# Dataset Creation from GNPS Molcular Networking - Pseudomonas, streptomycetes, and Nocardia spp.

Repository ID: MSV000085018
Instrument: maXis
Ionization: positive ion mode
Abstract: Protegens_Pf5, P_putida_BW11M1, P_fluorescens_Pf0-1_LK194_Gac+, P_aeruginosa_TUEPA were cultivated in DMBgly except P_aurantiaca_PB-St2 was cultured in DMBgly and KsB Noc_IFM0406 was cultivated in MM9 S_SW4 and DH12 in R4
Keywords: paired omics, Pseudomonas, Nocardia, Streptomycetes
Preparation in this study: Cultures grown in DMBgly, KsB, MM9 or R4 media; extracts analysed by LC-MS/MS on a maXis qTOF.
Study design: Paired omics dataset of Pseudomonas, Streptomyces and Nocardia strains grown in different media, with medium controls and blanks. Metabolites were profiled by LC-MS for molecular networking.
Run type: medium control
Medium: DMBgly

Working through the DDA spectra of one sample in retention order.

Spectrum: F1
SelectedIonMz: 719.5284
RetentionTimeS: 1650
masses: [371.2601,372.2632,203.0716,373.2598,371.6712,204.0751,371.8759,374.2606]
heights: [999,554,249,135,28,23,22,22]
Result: Not annotated.

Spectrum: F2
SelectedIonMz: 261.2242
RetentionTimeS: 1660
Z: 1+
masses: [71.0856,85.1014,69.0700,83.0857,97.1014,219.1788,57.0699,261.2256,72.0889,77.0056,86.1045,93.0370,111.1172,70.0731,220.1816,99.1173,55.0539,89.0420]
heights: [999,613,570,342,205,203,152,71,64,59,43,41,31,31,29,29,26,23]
annotation: ["C5H11+ (C10H22OS lost)","C6H13+ (C9H20OS lost)","C5H9+ (C10H24OS lost)","C6H11+ (C9H22OS lost)","C7H13+ (C8H20OS lost)","C12H27OS+ (C3H6 lost)","C4H9+","precursor",null,"C2H5OS+ (C13H28 lost)",null,"C3H9OS+ (C12H24 lost)",null,null,null,null,null,null]
Result: Ion C15H33OS+, likely [M+H]+ of C15H32OS; structure open. (p = 0.95).
Ranked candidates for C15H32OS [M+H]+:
- 0.21 1-propylsulfinyldodecane, CCCCCCCCCCCCS(=O)CCC
- 0.79 other

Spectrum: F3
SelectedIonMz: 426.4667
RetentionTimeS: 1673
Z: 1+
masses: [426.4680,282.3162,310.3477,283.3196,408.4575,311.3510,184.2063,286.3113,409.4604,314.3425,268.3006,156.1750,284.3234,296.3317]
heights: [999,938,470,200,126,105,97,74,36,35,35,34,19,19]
annotation: ["precursor","C19H40N+ (C9H20O lost)","C21H44N+ (C7H16O lost)",null,"C28H58N+ (H2O lost)",null,"C12H26N+","C18H40NO+ (C10H20 lost)",null,null,null,null,null,null]
Result: Composition C28H60NO+; not identified further. (p = 0.99).
Ranked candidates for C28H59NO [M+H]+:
- 0.21 CCCCCCCCCC[N+]([O-])(CCCCCCCC)CCCCCCCCCC (in silico)
- 0.79 other

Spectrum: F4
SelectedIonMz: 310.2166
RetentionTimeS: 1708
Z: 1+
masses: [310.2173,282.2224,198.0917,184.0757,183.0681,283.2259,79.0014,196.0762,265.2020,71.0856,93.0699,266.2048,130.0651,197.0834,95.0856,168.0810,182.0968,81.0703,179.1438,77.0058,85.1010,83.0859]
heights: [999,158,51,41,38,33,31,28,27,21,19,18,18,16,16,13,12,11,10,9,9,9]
annotation: ["precursor","C20H28N+ (CO lost)","C13H12NO+ (C8H16 lost)","C12H10NO+ (C9H18 lost)","C12H9NO+•",null,null,"C13H10NO+ (C8H18 lost)",null,"C5H11+","C7H9+",null,"C9H8N+ (C12H20O lost)","C13H11NO+•","C7H11+","C12H10N+ (C9H18O lost)","C13H12N+ (C8H16O lost)","C6H9+","C12H19O+ (C9H9N lost)",null,"C6H13+","C6H11+"]
Result: Composition C21H28NO+; not identified further. (p = 0.99)

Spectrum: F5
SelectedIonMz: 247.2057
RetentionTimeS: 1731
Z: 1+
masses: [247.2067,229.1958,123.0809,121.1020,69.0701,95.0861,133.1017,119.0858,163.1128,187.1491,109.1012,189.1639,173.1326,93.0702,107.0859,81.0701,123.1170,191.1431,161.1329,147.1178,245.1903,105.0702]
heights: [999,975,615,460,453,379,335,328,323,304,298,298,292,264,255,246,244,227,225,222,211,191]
annotation: ["precursor","C17H25+ (H2O lost)","C8H11O+ (C9H16 lost)","C9H13+ (C8H14O lost)","C5H9+ (C12H18O lost)","C7H11+ (C10H16O lost)","C10H13+ (C7H14O lost)","C9H11+ (C8H16O lost)","C11H15O+ (C6H12 lost)","C14H19+ (C3H8O lost)","C8H13+ (C9H14O lost)","C14H21+ (C3H6O lost)","C13H17+ (C4H10O lost)","C7H9+ (C10H18O lost)","C8H11+ (C9H16O lost)","C6H9+ (C11H18O lost)","C9H15+ (C8H12O lost)","C13H19O+ (C4H8 lost)","C12H17+ (C5H10O lost)","C11H15+ (C6H12O lost)",null,"C8H9+ (C9H18O lost)"]
Result: Composition C17H27O+; not identified further. Likely class: Prenol lipids. (p = 1.00).
Ranked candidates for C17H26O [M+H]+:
- 0.09 Acetylcedrene, CC(=O)C1=C(C)C2CC3(C1)C(C)CCC3C2(C)C
- 0.04 C=C1CCC23CC1C(C)(C)C2C(C(C)=O)CC3C
- 0.87 other

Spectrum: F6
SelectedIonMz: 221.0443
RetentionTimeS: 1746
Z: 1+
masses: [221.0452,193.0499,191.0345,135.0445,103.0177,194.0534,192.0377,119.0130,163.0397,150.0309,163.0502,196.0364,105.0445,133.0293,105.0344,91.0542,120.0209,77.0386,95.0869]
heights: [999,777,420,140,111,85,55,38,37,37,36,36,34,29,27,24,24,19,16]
annotation: ["precursor","C10H9O4+ (CO lost)","C10H7O4+ (CH2O lost)","C8H7O2+ (C3H2O3 lost)",null,null,null,null,"C9H7O3+ (C2H2O2 lost)",null,null,null,null,null,null,null,null,null,null]
Result: Composition C11H9O5+; not identified further. (p = 1.00)

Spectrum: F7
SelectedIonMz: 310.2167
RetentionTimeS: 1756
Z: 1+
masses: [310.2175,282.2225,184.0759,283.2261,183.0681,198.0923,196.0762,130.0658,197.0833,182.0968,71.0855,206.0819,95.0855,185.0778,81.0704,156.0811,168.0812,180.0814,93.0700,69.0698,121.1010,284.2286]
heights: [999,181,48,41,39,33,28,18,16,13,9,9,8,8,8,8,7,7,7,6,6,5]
annotation: ["precursor","C20H28N+ (CO lost)","C12H10NO+ (C9H18 lost)",null,"C12H9NO+•","C13H12NO+ (C8H16 lost)","C13H10NO+ (C8H18 lost)","C9H8N+ (C12H20O lost)",null,"C13H12N+ (C8H16O lost)","C5H11+",null,"C7H11+",null,"C6H9+","C11H10N+ (C10H18O lost)","C12H10N+ (C9H18O lost)",null,null,null,null,null]
Result: Composition C21H28NO+; not identified further. (p = 0.99)

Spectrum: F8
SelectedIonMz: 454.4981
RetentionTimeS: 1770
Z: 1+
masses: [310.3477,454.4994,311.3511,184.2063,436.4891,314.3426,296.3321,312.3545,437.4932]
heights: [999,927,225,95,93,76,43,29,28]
annotation: ["C21H44N+ (C9H20O lost)","precursor",null,"C12H26N+","C30H62N+ (H2O lost)","C20H44NO+ (C10H20 lost)","C20H42N+ (C10H22O lost)",null,null]
Result: Ion C30H64NO+, likely [M+H]+ of C30H63NO; structure open. Likely class: Organonitrogen compounds. (p = 0.74).
Ranked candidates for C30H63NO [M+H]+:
- 0.10 N,N-didecyldecan-1-amine oxide, CCCCCCCCCC[N+]([O-])(CCCCCCCCCC)CCCCCCCCCC
- 0.90 other

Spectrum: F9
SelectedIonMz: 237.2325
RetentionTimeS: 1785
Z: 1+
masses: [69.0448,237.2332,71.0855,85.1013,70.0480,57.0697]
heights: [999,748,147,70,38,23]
annotation: ["C3H5N2+ (C12H24 lost)","precursor","C5H11+ (C10H18N2 lost)","C6H13+ (C9H16N2 lost)",null,null]
Result: Ion C15H29N2+, likely [M+H]+ of C15H28N2; structure open. Likely class: Azoles. (p = 0.71).
Ranked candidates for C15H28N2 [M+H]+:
- 0.48 1-dodecylimidazole, CCCCCCCCCCCCn1ccnc1
- 0.52 other

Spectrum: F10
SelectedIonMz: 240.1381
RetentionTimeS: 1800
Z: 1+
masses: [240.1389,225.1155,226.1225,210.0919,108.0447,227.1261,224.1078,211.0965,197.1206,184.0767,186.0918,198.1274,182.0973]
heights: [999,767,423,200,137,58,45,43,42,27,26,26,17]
annotation: ["precursor","C15H15NO+•","C15H16NO+ (CH2 lost)","C14H12NO+ (C2H6 lost)","C6H6NO+ (C10H12 lost)",null,"C15H14NO+ (CH4 lost)",null,null,null,null,null,null]
Result: Composition C16H18NO+; not identified further. (p = 0.99)

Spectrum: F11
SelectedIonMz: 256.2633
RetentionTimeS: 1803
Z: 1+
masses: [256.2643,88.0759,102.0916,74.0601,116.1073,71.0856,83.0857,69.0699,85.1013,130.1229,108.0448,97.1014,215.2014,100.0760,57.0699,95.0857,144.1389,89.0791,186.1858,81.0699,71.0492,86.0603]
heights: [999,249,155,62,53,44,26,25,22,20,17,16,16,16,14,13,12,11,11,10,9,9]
annotation: ["precursor","C4H10NO+ (C12H24 lost)","C5H12NO+ (C11H22 lost)","C3H8NO+ (C13H26 lost)","C6H14NO+ (C10H20 lost)","C5H11+ (C11H23NO lost)","C6H11+ (C10H23NO lost)","C5H9+ (C11H25NO lost)","C6H13+ (C10H21NO lost)","C7H16NO+ (C9H18 lost)",null,"C7H13+ (C9H21NO lost)",null,"C5H10NO+ (C11H24 lost)","C4H9+ (C12H25NO lost)",null,"C8H18NO+ (C8H16 lost)",null,"C11H24NO+ (C5H10 lost)","C6H9+ (C10H25NO lost)","C4H7O+ (C12H27N lost)","C4H8NO+ (C12H26 lost)"]
Result: [M+H]+ of Palmitamide (C16H33NO); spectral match. CCCCCCCCCCCCCCCC(N)=O Chain, branch and double-bond positions are not determined. Compound class: Lipids and lipid-like molecules / Fatty Acyls.

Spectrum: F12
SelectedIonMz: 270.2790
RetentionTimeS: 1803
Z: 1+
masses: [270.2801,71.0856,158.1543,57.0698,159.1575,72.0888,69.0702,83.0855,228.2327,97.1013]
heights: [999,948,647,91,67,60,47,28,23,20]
annotation: ["precursor","C5H11+ (C12H25NO lost)","C9H20NO+ (C8H16 lost)","C4H9+",null,null,"C5H9+",null,null,null]
Result: Ion C17H36NO+, likely [M+H]+ of C17H35NO; structure open. (p = 0.95).
Ranked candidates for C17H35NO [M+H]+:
- 0.17 N,N-bis(2-ethylhexyl)formamide, CCCCC(CC)CN(C=O)CC(CC)CCCC
- 0.06 N,N-dioctylformamide, CCCCCCCCN(C=O)CCCCCCCC
- 0.04 N-octylnonanamide, CCCCCCCCNC(=O)CCCCCCCC
- 0.73 other

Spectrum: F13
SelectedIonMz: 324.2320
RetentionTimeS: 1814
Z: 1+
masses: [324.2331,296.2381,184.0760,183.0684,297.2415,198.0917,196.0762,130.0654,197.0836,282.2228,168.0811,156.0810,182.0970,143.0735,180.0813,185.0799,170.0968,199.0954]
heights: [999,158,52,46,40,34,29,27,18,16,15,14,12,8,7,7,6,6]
annotation: ["precursor","C21H30N+ (CO lost)","C12H10NO+ (C10H20 lost)","C12H9NO+•",null,"C13H12NO+ (C9H18 lost)","C13H10NO+ (C9H20 lost)","C9H8N+ (C13H22O lost)","C13H11NO+•","C20H28N+ (C2H2O lost)","C12H10N+ (C10H20O lost)","C11H10N+ (C11H20O lost)","C13H12N+ (C9H18O lost)",null,"C13H10N+ (C9H20O lost)",null,"C12H12N+ (C10H18O lost)",null]
Result: Formula only (level 4): ion C22H30NO+; adduct uncertain.

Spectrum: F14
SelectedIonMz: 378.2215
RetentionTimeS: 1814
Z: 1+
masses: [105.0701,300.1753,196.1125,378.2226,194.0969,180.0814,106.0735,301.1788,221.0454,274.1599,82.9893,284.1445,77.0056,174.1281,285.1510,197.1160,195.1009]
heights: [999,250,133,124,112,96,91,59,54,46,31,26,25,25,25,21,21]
annotation: ["C8H9+","C22H22N+ (C6H6 lost)","C14H14N+ (C14H14 lost)","precursor","C14H12N+ (C14H16 lost)","C13H10N+ (C15H18 lost)",null,null,null,"C20H20N+ (C8H8 lost)",null,null,null,null,null,null,null]
Result: Ion C28H28N+, likely [M+H]+ of C28H27N; structure open. Likely class: Benzene and substituted derivatives. (p = 0.98).
Ranked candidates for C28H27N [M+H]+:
- 0.30 4-(1-phenylethyl)-N-[4-(1-phenylethyl)phenyl]aniline, CC(c1ccccc1)c1ccc(Nc2ccc(C(C)c3ccccc3)cc2)cc1
- 0.11 2-(1-phenylethyl)-N-[2-(1-phenylethyl)phenyl]aniline, CC(c1ccccc1)c1ccccc1Nc1ccccc1C(C)c1ccccc1
- 0.06 3-(1-phenylethyl)-N-[3-(1-phenylethyl)phenyl]aniline, CC(c1ccccc1)c1cccc(Nc2cccc(C(C)c3ccccc3)c2)c1
- 0.53 other

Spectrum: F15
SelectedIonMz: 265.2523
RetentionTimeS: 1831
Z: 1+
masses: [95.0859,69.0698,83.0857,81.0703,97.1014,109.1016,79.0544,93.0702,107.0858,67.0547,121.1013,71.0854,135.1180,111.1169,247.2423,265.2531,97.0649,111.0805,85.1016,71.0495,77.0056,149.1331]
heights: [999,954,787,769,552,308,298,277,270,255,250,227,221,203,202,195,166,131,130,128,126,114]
annotation: ["C7H11+ (C11H22O lost)","C5H9+ (C13H24O lost)","C6H11+ (C12H22O lost)","C6H9+ (C12H24O lost)","C7H13+ (C11H20O lost)","C8H13+ (C10H20O lost)","C6H7+ (C12H26O lost)","C7H9+ (C11H24O lost)","C8H11+ (C10H22O lost)","C5H7+ (C13H26O lost)","C9H13+ (C9H20O lost)","C5H11+ (C13H22O lost)","C10H15+ (C8H18O lost)","C8H15+ (C10H18O lost)","C18H31+ (H2O lost)","precursor","C6H9O+ (C12H24 lost)","C7H11O+ (C11H22 lost)","C6H13+ (C12H20O lost)","C4H7O+ (C14H26 lost)",null,"C11H17+ (C7H16O lost)"]
Result: Composition C18H33O+; not identified further. Likely class: Fatty Acyls. (p = 1.00)

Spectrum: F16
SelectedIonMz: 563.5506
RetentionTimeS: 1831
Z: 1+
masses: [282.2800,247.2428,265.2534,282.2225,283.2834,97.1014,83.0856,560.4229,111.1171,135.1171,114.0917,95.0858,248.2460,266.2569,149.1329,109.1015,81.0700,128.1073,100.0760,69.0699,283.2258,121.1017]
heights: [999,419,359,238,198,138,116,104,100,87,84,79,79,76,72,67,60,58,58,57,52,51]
annotation: ["C18H36NO+","C18H31+","C18H33O+",null,null,"C7H13+","C6H11+",null,"C8H15+","C10H15+","C6H12NO+","C7H11+",null,null,"C11H17+","C8H13+","C6H9+","C7H14NO+","C5H10NO+","C5H9+",null,"C9H13+"]
Result: Composition C36H71N2O2+; not identified further. Likely class: Fatty Acyls. (p = 1.00)

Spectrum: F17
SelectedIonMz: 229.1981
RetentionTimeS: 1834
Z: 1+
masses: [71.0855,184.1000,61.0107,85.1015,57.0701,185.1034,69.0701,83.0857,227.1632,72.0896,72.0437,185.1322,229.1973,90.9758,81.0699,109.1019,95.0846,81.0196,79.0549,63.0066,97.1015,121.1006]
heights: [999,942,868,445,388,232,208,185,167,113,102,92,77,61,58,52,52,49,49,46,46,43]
annotation: ["C5H11+ (C9H18S lost)",null,"C2H5S+ (C12H24 lost)","C6H13+ (C8H16S lost)","C4H9+ (C10H20S lost)",null,"C5H9+ (C9H20S lost)","C6H11+ (C8H18S lost)",null,null,null,null,"precursor",null,"C6H9+ (C8H20S lost)","C8H13+ (C6H16S lost)",null,null,null,null,"C7H13+ (C7H16S lost)",null]
Result: Composition C14H29S+; not identified further. (p = 0.95).
Ranked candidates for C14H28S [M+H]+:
- 0.12 1-ethenylsulfanyldodecane, C=CSCCCCCCCCCCCC
- 0.88 other

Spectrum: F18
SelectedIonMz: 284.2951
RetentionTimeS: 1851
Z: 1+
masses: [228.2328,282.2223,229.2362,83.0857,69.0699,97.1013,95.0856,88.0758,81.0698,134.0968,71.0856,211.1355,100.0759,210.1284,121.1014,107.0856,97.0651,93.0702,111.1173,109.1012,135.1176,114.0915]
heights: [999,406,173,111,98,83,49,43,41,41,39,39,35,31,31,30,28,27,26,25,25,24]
annotation: ["C14H30NO+ (C4H8 lost)",null,null,"C6H11+","C5H9+","C7H13+ (C11H25NO lost)","C7H11+ (C11H27NO lost)","C4H10NO+ (C14H28 lost)","C6H9+",null,null,null,null,null,null,null,null,null,null,null,null,null]
Result: Ion C18H38NO+, likely [M+H]+ of C18H37NO; structure open. (p = 0.96)

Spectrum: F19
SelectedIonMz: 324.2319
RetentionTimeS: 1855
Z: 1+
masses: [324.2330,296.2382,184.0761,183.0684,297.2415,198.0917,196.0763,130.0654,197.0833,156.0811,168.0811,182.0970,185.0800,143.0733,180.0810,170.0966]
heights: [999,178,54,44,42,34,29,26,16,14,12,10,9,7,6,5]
annotation: ["precursor","C21H30N+ (CO lost)","C12H10NO+ (C10H20 lost)","C12H9NO+•",null,"C13H12NO+ (C9H18 lost)","C13H10NO+ (C9H20 lost)","C9H8N+ (C13H22O lost)",null,"C11H10N+ (C11H20O lost)","C12H10N+ (C10H20O lost)","C13H12N+ (C9H18O lost)",null,null,null,null]
Result: Formula only (level 4): ion C22H30NO+; adduct uncertain.

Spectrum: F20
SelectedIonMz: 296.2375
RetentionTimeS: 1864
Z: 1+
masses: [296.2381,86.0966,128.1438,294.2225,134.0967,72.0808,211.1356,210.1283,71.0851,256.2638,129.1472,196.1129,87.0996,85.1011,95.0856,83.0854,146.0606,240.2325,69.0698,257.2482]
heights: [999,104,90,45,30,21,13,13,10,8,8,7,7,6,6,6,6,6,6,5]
annotation: ["precursor","C5H12N+","C8H18N+ (C13H12 lost)",null,"C9H12N+ (C12H18 lost)","C4H10N+","C15H17N+•","C15H16N+ (C6H14 lost)","C5H11+",null,null,"C14H14N+ (C7H16 lost)",null,"C6H13+","C7H11+","C6H11+",null,null,"C5H9+",null]
Result: Tentative composition C21H30N+. (p = 0.80)

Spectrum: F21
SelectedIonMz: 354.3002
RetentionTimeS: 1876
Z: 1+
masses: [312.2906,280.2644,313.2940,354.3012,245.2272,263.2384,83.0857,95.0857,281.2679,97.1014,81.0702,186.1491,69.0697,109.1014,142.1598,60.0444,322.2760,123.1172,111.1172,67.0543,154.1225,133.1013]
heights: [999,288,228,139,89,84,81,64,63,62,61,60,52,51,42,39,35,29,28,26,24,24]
annotation: ["C19H38NO2+ (C2H2O lost)","C18H34NO+ (C3H6O2 lost)",null,"precursor","C18H29+ (C3H11NO3 lost)","C18H31O+ (C3H9NO2 lost)","C6H11+","C7H11+",null,"C7H13+","C6H9+","C10H20NO2+ (C11H20O lost)","C5H9+","C8H13+","C9H20N+",null,null,null,null,null,null,null]
Result: Composition C21H40NO3+; not identified further. (p = 0.98)

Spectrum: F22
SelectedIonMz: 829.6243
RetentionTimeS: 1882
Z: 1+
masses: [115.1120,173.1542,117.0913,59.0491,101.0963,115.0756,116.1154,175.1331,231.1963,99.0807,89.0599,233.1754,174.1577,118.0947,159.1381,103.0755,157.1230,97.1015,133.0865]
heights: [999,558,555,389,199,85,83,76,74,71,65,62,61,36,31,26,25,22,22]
annotation: ["C7H15O+","C10H21O2+","C6H13O2+","C3H7O+","C6H13O+","C6H11O2+",null,"C9H19O3+","C13H27O3+","C6H11O+","C4H9O2+","C12H25O4+",null,null,null,null,null,null,null]
Result: Composition C43H89O14+; not identified further. Likely class: Organooxygen compounds. (p = 0.94)

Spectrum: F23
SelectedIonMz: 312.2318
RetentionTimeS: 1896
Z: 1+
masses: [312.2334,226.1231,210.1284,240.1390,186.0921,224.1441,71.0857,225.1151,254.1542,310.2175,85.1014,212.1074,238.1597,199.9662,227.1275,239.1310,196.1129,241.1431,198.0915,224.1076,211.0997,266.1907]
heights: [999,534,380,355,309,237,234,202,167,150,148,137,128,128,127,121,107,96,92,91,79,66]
annotation: ["precursor","C15H16NO+ (C6H14 lost)","C15H16N+ (C6H14O lost)","C16H18NO+ (C5H12 lost)","C12H12NO+ (C9H18 lost)","C16H18N+ (C5H12O lost)","C5H11+",null,"C17H20NO+ (C4H10 lost)",null,"C6H13+","C14H14NO+ (C7H16 lost)","C17H20N+ (C4H10O lost)",null,null,null,"C14H14N+ (C7H16O lost)",null,"C13H12NO+ (C8H18 lost)",null,null,"C19H24N+ (C2H6O lost)"]
Result: Ion C21H30NO+, likely [M+H]+ of C21H29NO; structure open. (p = 0.96)

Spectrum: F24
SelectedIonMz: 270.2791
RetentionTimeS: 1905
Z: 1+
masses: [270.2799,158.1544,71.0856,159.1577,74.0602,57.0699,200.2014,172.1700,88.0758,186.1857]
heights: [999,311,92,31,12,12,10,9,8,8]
annotation: ["precursor","C9H20NO+ (C8H16 lost)","C5H11+ (C12H25NO lost)",null,"C3H8NO+ (C14H28 lost)",null,null,null,null,null]
Result: Ion C17H36NO+, likely [M+H]+ of C17H35NO; structure open. (p = 0.94).
Ranked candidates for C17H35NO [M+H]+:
- 0.14 N,N-bis(2-ethylhexyl)formamide, CCCCC(CC)CN(C=O)CC(CC)CCCC
- 0.06 N,N-dioctylformamide, CCCCCCCCN(C=O)CCCCCCCC
- 0.04 N-octylnonanamide, CCCCCCCCNC(=O)CCCCCCCC
- 0.76 other

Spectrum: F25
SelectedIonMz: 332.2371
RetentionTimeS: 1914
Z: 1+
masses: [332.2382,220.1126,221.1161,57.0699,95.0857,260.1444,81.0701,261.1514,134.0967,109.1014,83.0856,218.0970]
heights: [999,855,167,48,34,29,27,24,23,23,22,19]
annotation: ["precursor","C16H14N+ (C8H16 lost)",null,"C4H9+",null,null,null,null,null,null,null,null]
Result: Ion C24H30N+, likely [M+H]+ of C24H29N; structure open. (p = 0.97).
Ranked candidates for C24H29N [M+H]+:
- 0.18 N-[4-(2,4,4-trimethylpentan-2-yl)phenyl]naphthalen-1-amine, CC(C)(C)CC(C)(C)c1ccc(Nc2cccc3ccccc23)cc1
- 0.82 other
